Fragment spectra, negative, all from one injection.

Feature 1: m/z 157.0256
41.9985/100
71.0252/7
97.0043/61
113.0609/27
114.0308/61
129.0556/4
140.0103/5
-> Composition C5H5N2O4-; not identified further. RT = 3.8 min CE 30.
Assigned peaks: 41.9985 CNO-; 71.0252 C2H3N2O- loss of C3H2O3; 97.0043 C3HN2O2- loss of C2H4O2

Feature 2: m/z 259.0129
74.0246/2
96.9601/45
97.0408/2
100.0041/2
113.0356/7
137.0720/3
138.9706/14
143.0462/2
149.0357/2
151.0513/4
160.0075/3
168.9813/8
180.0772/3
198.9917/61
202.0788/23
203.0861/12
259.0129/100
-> Composition C6H11O9S-; not identified further. RT = 3.8 min CE 30.
Assigned peaks: 96.9601 HO4S-; 138.9706 C2H3O5S-; 168.9813 C3H5O6S- loss of C3H6O3; 198.9917 C4H7O7S- loss of C2H4O2; 259.0129 precursor

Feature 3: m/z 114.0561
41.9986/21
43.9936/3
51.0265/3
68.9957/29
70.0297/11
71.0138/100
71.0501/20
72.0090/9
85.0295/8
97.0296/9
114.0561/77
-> Composition C5H8NO2-; not identified further. RT = 3.9 min CE 30.
Assigned peaks: 41.9986 CNO- loss of C4H8O; 70.0297 C3H4NO- loss of C2H4O; 71.0138 C3H3O2- loss of C2H5N; 71.0501 C4H7O- loss of HNCO; 72.0090 C2H2NO2- loss of C3H6; 85.0295 C4H5O2- loss of CH3N; 97.0296 C5H5O2- loss of NH3; 114.0561 precursor

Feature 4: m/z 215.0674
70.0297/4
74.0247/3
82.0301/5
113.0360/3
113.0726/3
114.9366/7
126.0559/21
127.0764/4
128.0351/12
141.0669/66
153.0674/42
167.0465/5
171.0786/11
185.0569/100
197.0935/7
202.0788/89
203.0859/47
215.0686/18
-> Composition C8H11N2O5-; not identified further. Class: Carboxylic acids and derivatives. RT = 3.9 min CE 30.
Assigned peaks: 82.0301 C4H4NO-; 126.0559 C6H8NO2- loss of C2H3NO3; 128.0351 C5H6NO3- loss of C3H5NO2; 141.0669 C6H9N2O2- loss of C2H2O3; 153.0674 C7H9N2O2- loss of CH2O3; 167.0465 C7H7N2O3- loss of CH4O2; 185.0569 C7H9N2O4- loss of CH2O; 215.0686 precursor

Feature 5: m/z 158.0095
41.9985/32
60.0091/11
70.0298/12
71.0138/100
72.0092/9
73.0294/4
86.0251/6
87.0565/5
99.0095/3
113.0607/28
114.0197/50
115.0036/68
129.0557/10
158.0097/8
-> C5H4NO5-; most likely C5H5NO5 as [M-H]-. No structure assigned. Class: Carboxylic acids and derivatives. RT = 3.9 min CE 30.
Assigned peaks: 41.9985 CNO-; 60.0091 CH2NO2- loss of C4H2O3; 70.0298 C3H4NO- loss of C2O4; 71.0138 C3H3O2- loss of C2HNO3; 72.0092 C2H2NO2- loss of C3H2O3; 86.0251 C3H4NO2- loss of C2O3; 114.0197 C4H4NO3- loss of CO2; 115.0036 C4H3O4- loss of HNCO; 158.0097 precursor
Possible structures for C5H5NO5 [M-H]- (probability): 2-(2,5-dioxo-1,3-oxazolidin-4-yl)acetic acid, O=C(O)CC1NC(=O)OC1=O (0.14); O=C1CC(C(=O)O)NC(=O)O1 (in silico) (0.13); 2-isocyanatobutanedioic acid, O=C=NC(CC(=O)O)C(=O)O (0.10); [(3S)-2,5-dioxooxolan-3-yl]carbamic acid, O=C(O)NC1CC(=O)OC1=O (0.05); 5-amino-1,3-dioxepane-2,4,7-trione, NC1CC(=O)OC(=O)OC1=O (0.04); something else (0.54)

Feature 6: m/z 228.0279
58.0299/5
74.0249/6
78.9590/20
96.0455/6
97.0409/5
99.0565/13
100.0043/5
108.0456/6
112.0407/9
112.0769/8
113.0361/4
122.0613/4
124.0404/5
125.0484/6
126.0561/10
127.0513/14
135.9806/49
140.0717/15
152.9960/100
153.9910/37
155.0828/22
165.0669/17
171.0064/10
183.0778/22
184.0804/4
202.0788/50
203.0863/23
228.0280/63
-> Composition C5H11NO7P-; not identified further. RT = 3.9 min CE 30.
Assigned peaks: 58.0299 C2H4NO-; 74.0249 C2H4NO2-; 78.9590 O3P-; 96.0455 C5H6NO-; 100.0043 C3H2NO3-; 112.0407 C5H6NO2-; 135.9806 C2H3NO4P- loss of C3H8O3; 152.9960 C3H6O5P- loss of C2H5NO2; 153.9910 C2H5NO5P- loss of C3H6O2; 171.0064 C3H8O6P- loss of C2H3NO; 228.0280 precursor

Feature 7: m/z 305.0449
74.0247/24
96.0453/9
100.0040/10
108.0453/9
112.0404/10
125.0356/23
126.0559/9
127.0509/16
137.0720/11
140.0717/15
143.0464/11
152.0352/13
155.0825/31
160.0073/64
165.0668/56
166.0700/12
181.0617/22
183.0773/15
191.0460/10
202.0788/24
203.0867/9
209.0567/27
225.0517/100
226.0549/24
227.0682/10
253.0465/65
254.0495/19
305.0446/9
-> Tentative composition C10H13N2O7S-. RT = 4.0 min CE 30.
Assigned peaks: 74.0247 C2H4NO2-; 96.0453 C5H6NO-; 100.0040 C3H2NO3-; 108.0453 C6H6NO-; 112.0404 C5H6NO2-; 125.0356 C5H5N2O2-; 126.0559 C6H8NO2-; 127.0509 C5H7N2O2-; 137.0720 C7H9N2O-; 140.0717 C7H10NO2-; 143.0464 C5H7N2O3-; 152.0352 C7H6NO3-; 155.0825 C7H11N2O2-; 160.0073 C5H6NO3S-; 165.0668 C8H9N2O2-; 181.0617 C8H9N2O3-; 183.0773 C8H11N2O3-; 191.0460 C9H7N2O3-; 209.0567 C9H9N2O4- loss of CH4O3S; 225.0517 C9H9N2O5- loss of CH4O2S; 227.0682 C9H11N2O5- loss of CH2O2S; 253.0465 C10H9N2O6- loss of H4OS; 305.0446 precursor

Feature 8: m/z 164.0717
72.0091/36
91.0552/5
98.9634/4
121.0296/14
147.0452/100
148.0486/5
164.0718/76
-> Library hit: Phenylalanine; C9H11NO2; [M-H]-; c1cccc(CC(N)C(=O)O)c1. (Carboxylic acids and derivatives). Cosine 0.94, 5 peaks. RT = 4.0 min CE 30.
Assigned peaks: 72.0091 C2H2NO2- loss of C7H8; 91.0552 C7H7- (*Cc1ccccc1); 121.0296 C7H5O2- loss of C2H5N; 147.0452 C9H7O2- loss of NH3; 164.0718 precursor

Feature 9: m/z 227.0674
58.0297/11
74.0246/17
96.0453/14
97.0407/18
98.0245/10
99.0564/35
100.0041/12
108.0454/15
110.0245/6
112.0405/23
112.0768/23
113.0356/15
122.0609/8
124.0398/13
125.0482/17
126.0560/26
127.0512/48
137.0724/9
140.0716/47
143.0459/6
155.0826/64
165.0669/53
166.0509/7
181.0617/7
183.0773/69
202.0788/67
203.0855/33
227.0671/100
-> Composition C9H11N2O5-; not identified further. RT = 4.0 min CE 30.
Assigned peaks: 58.0297 C2H4NO-; 74.0246 C2H4NO2-; 96.0453 C5H6NO-; 97.0407 C4H5N2O-; 98.0245 C4H4NO2-; 99.0564 C4H7N2O-; 100.0041 C3H2NO3-; 108.0454 C6H6NO-; 110.0245 C5H4NO2-; 112.0405 C5H6NO2-; 112.0768 C6H10NO-; 113.0356 C4H5N2O2-; 122.0609 C7H8NO-; 124.0398 C6H6NO2-; 125.0482 C6H7NO2-•; 126.0560 C6H8NO2-; 127.0512 C5H7N2O2-; 137.0724 C7H9N2O- loss of C2H2O4; 140.0716 C7H10NO2- loss of C2HNO3; 143.0459 C5H7N2O3- loss of C4H4O2; 155.0826 C7H11N2O2- loss of C2O3; 165.0669 C8H9N2O2- loss of CH2O3; 166.0509 C8H8NO3- loss of CH3NO2; 181.0617 C8H9N2O3- loss of CH2O2; 183.0773 C8H11N2O3- loss of CO2; 227.0671 precursor

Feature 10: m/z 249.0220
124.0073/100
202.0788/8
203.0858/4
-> Composition C4H13N2O6S2-; not identified further. RT = 4.0 min CE 30.
Assigned peaks: 124.0073 C2H6NO3S-

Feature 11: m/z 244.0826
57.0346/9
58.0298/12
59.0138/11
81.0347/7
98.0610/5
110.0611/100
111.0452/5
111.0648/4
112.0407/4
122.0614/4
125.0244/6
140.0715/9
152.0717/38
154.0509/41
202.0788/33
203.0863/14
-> Composition C10H14NO6-; not identified further. RT = 4.1 min CE 30.
Assigned peaks: 57.0346 C3H5O-; 58.0298 C2H4NO-; 59.0138 C2H3O2-; 81.0347 C5H5O-; 98.0610 C5H8NO-; 110.0611 C6H8NO-; 111.0452 C6H7O2-; 122.0614 C7H8NO-; 125.0244 C6H5O3-; 140.0715 C7H10NO2-; 152.0717 C8H10NO2- loss of C2H4O4; 154.0509 C7H8NO3- loss of C3H6O3

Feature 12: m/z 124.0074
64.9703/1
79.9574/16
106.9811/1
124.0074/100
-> Best structure, with high confidence: Taurine, NCCS(=O)(=O)O (C2H7NO3S, [M-H]-). Class: Organic sulfonic acids and derivatives. RT = 4.1 min CE 30.
Assigned peaks: 106.9811 C2H3O3S- loss of NH3; 124.0074 precursor
Possible structures for C2H7NO3S [M-H]- (probability): Taurine, NCCS(=O)(=O)O (0.97); something else (0.03)

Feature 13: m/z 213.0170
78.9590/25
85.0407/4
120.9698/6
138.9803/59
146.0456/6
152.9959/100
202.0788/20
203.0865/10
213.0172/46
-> Composition C5H10O7P-; not identified further. RT = 4.1 min CE 30.
Assigned peaks: 78.9590 O3P-; 120.9698 C2H2O4P- loss of C3H8O3; 138.9803 C2H4O5P- loss of C3H6O2; 152.9959 C3H6O5P- loss of C2H4O2; 213.0172 precursor

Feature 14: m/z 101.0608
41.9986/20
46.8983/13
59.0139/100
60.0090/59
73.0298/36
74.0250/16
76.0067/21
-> C5H9O2-; most likely C5H10O2 as [M-H]-. No structure assigned. RT = 4.1 min CE 30.
Assigned peaks: 59.0139 C2H3O2- loss of C3H6; 73.0298 C3H5O2- loss of C2H4
Possible structures for C5H10O2 [M-H]- (probability): Ethyl propionate, CCOC(=O)CC (0.19); Isopropyl acetate, CC(=O)OC(C)C (0.08); Methyl butyrate, CCCC(=O)OC (0.07); Propyl acetate, CCCOC(C)=O (0.06); 2-methylbutanoate, CCC(C)C(=O)O (0.04); something else (0.56)

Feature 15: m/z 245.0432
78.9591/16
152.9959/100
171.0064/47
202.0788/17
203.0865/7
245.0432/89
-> Composition C6H14O8P-; not identified further. RT = 4.2 min CE 30.
Assigned peaks: 78.9591 O3P-; 152.9959 C3H6O5P- loss of C3H8O3; 171.0064 C3H8O6P- loss of C3H6O2; 245.0432 precursor

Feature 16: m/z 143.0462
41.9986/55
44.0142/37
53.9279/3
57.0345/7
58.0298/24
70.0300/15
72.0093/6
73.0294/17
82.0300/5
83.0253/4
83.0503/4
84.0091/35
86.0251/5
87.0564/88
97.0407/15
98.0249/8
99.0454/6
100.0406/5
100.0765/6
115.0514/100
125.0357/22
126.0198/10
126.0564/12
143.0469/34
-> Composition C5H7N2O3-; not identified further. Class: Carboxylic acids and derivatives. RT = 4.2 min CE 30.
Assigned peaks: 41.9986 CNO-; 44.0142 CH2NO- loss of C4H5NO2; 57.0345 C3H5O- loss of C2H2N2O2; 58.0298 C2H4NO- loss of C3H3NO2; 70.0300 C3H4NO- loss of C2H3NO2; 72.0093 C2H2NO2- loss of C3H5NO; 73.0294 C3H5O2- loss of C2H2N2O; 82.0300 C4H4NO- loss of CH3NO2; 83.0253 C3H3N2O- loss of C2H4O2; 84.0091 C3H2NO2- loss of C2H5NO; 86.0251 C3H4NO2- loss of C2H3NO; 87.0564 C3H7N2O- loss of C2O2; 97.0407 C4H5N2O- loss of CH2O2; 98.0249 C4H4NO2- loss of CH3NO; 100.0406 C4H6NO2- loss of HNCO; 115.0514 C4H7N2O2- loss of CO; 125.0357 C5H5N2O2- loss of H2O; 126.0198 C5H4NO3- loss of NH3; 143.0469 precursor

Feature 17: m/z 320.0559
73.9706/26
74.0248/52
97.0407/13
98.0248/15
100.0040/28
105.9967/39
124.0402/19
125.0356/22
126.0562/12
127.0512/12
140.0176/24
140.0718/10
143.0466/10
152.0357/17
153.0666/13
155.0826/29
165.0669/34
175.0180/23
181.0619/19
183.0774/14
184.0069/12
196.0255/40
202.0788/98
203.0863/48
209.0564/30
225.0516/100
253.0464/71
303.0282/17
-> Composition C10H14N3O7S-; not identified further. Class: Carboxylic acids and derivatives. RT = 4.2 min CE 30.
Assigned peaks: 73.9706 CNOS-; 74.0248 C2H4NO2-; 97.0407 C4H5N2O-; 98.0248 C4H4NO2-; 100.0040 C3H2NO3-; 105.9967 C2H4NO2S-; 124.0402 C6H6NO2-; 125.0356 C5H5N2O2-; 126.0562 C6H8NO2-; 127.0512 C5H7N2O2-; 140.0176 C6H6NOS-; 140.0718 C7H10NO2-; 143.0466 C5H7N2O3-; 152.0357 C7H6NO3-; 153.0666 C7H9N2O2-; 155.0826 C7H11N2O2-; 165.0669 C8H9N2O2-; 175.0180 C5H7N2O3S-; 181.0619 C8H9N2O3-; 183.0774 C8H11N2O3-; 184.0069 C7H6NO3S-; 196.0255 C8H6NO5-; 209.0564 C9H9N2O4-; 225.0516 C9H9N2O5- loss of CH5NO2S; 253.0464 C10H9N2O6- loss of H5NOS

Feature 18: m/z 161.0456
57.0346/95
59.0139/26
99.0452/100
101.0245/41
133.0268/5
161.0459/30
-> C6H10O5, seen as [M-H]-. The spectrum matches Meglutol, C(=O)(O)CC(C)(O)CC(=O)O (MSI level 2). RT = 4.3 min CE 30.
Assigned peaks: 57.0346 C3H5O-; 59.0139 C2H3O2- acetate or sugar cross-ring ion; 99.0452 C5H7O2- loss of CH2O3; 101.0245 C4H5O3- (*C(C)(O)CC(=O)O); 161.0459 precursor

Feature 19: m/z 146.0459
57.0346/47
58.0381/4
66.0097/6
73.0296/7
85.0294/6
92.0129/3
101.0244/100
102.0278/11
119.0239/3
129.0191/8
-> Composition C5H8NO4-; not identified further. RT = 4.3 min CE 30.
Assigned peaks: 57.0346 C3H5O- loss of C2H3NO3; 73.0296 C3H5O2- loss of C2H3NO2; 85.0294 C4H5O2- loss of CH3NO2; 101.0244 C4H5O3- loss of CH3NO; 129.0191 C5H5O4- loss of NH3

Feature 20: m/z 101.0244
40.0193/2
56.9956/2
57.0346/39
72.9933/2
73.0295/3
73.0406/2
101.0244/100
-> C4H5O3-; most likely C4H6O3 as [M-H]-. No structure assigned. RT = 4.3 min CE 30.
Assigned peaks: 57.0346 C3H5O- loss of CO2; 72.9933 C2HO3- loss of C2H4; 73.0295 C3H5O2- loss of CO; 101.0244 precursor
Possible structures for C4H6O3 [M-H]- (probability): T-HCA, O=C(O)C=CCO (0.30); 2-methyloxirane-2-carboxylic acid, CC1(C(=O)O)CO1 (0.06); something else (0.64)

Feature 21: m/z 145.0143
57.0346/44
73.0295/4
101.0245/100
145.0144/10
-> C5H5O5-; most likely C5H6O5 as [M-H]-. No structure assigned. RT = 4.3 min CE 30.
Assigned peaks: 57.0346 C3H5O- loss of C2O4; 73.0295 C3H5O2- loss of C2O3; 101.0245 C4H5O3- loss of CO2; 145.0144 precursor
Possible structures for C5H6O5 [M-H]- (probability): Alpha-ketoglutaric acid, O=C(O)CCC(=O)C(=O)O (0.38); 2-(carboxymethyl)oxirane-2-carboxylic acid, O=C(O)CC1(C(=O)O)CO1 (0.06); 5-hydroxy-2,4-dioxopentanoic acid, O=C(CO)CC(=O)C(=O)O (0.04); oxetane-2,3-dicarboxylic acid, O=C(O)C1COC1C(=O)O (0.04); something else (0.48)

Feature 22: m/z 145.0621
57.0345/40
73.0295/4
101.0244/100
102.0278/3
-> Composition C5H9N2O3-; not identified further. RT = 4.3 min CE 30.
Assigned peaks: 57.0345 C3H5O- loss of C2H4N2O2; 73.0295 C3H5O2- loss of C2H4N2O; 101.0244 C4H5O3- loss of CH4N2
Possible structures for C5H10N2O3 [M-H]- (probability): Glutamine, NC(=O)CCC(N)C(=O)O (0.20); CC(O)C(=O)CNCN=O (in silico) (0.03); something else (0.77)

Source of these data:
MS platform: Thermo Orbitrap Exploris 120
Study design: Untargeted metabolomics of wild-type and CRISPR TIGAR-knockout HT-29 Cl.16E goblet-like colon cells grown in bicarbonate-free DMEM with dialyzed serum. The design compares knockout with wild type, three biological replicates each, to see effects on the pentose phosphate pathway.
This injection: run type: pooled QC; material: Tumor cells; chromatography: HILIC; ACQUITY UPLC BEH Amide (150 x 2.1 mm, 1.7 μm)
Study: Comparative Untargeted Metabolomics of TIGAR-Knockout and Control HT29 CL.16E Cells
